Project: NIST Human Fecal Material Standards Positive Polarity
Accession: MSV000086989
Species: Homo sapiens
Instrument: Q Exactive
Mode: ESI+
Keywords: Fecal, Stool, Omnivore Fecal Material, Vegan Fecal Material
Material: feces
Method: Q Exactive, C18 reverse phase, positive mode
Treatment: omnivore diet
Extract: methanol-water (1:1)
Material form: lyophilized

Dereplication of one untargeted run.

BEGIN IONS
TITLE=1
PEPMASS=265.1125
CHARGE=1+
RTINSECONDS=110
72.0813 4
120.0813 46 C8H10N+
121.0845 4
122.0717 100 C6H8N3+
123.0751 7
144.0484 23 C6H10NOS+
221.1290 5
END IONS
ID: The ion is C12H17N4OS+. (p = 1.00)

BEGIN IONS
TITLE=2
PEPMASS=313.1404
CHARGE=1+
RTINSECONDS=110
70.0656 15 C4H8N+
72.0812 9 C4H10N+
84.0811 18 C5H10N+
86.0967 13 C5H12N+
116.0711 9 C5H10NO2+
192.1029 23 C11H14NO2+
208.0975 43 C11H14NO3+
218.0816 28 C12H12NO3+ loss of C2H9NO3
232.0975 12 C13H14NO3+ loss of CH7NO3
235.1082 27 C12H15N2O3+ loss of C2H6O3
236.0924 100 C12H14NO4+ loss of C2H7NO2
237.0953 18
250.1078 19 C13H16NO4+ loss of CH5NO2
253.1188 25 C12H17N2O4+ loss of C2H4O2
260.0923 77 C14H14NO4+ loss of 2 H2O + NH3
261.0959 13
278.1031 64 C14H16NO5+ loss of H2O + NH3
279.1066 12
END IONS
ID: Likely formula C14H20N2O6 ([M+H]+, ion C14H21N2O6+). (p = 0.83)

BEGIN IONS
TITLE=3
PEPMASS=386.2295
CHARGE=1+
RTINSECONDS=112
70.0656 16 C4H8N+
72.0812 6 C4H10N+
83.0607 3 C4H7N2+
84.0447 2 C4H6NO+
84.0811 5 C5H10N+
86.0967 8 C5H12N+
95.0606 5 C5H7N2+
110.0717 45 C5H8N3+
112.0872 6 C5H10N3+
116.0709 5 C5H10NO2+
129.1028 4 C6H13N2O+
156.0772 19 C6H10N3O2+
173.1290 3 C8H17N2O2+
217.1188 2 C9H17N2O4+
229.1554 8 C11H21N2O3+
340.2241 25 C17H30N3O4+ loss of CH2O2
341.2273 4
386.2296 100 C18H32N3O6+ (precursor)
END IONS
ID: Tentative composition C18H32N3O6+. Class: Carboxylic acids and derivatives. (p = 0.89)

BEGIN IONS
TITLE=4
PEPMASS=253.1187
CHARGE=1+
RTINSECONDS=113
70.0656 9 C4H8N+
84.0810 9 C5H10N+
86.0967 7 C5H12N+
162.0553 100 C9H8NO2+ loss of C3H9NO2
163.0585 11
173.0272 5
190.0505 28 C10H8NO3+ loss of C2H9NO
191.0708 5 C11H11O3+ loss of CH6N2O
206.1182 14
207.1136 6 C11H15N2O2+ loss of CH2O2
207.1499 6
208.0611 44 C10H10NO4+ loss of C2H7N
208.0974 9 C11H14NO3+ loss of CH3NO
219.1386 6
235.1445 31
236.0924 10 C12H14NO4+ loss of NH3
237.1486 5
241.0824 10
END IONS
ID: The ion is C12H17N2O4+. (p = 1.00)

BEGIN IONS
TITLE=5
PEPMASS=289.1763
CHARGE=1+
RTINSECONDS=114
70.0656 20 C4H8N+
72.0813 19 C4H10N+
82.0655 45 C5H8N+
84.0811 23 C5H10N+
86.0967 48 C5H12N+
116.0709 17 C5H10NO2+
124.0763 32 C7H10NO+
128.0712 15 C6H10NO2+
130.0868 14 C6H12NO2+
141.1029 59 C7H13N2O+
143.1186 64 C7H15N2O+
169.0977 14 C8H13N2O2+
187.1084 100 C8H15N2O3+
230.0692 15
230.0818 16
255.1599 14
271.1660 20 C13H23N2O4+ loss of H2O
272.0924 44
END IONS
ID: Likely formula C13H24N2O5 ([M+H]+, ion C13H25N2O5+). (p = 0.82)
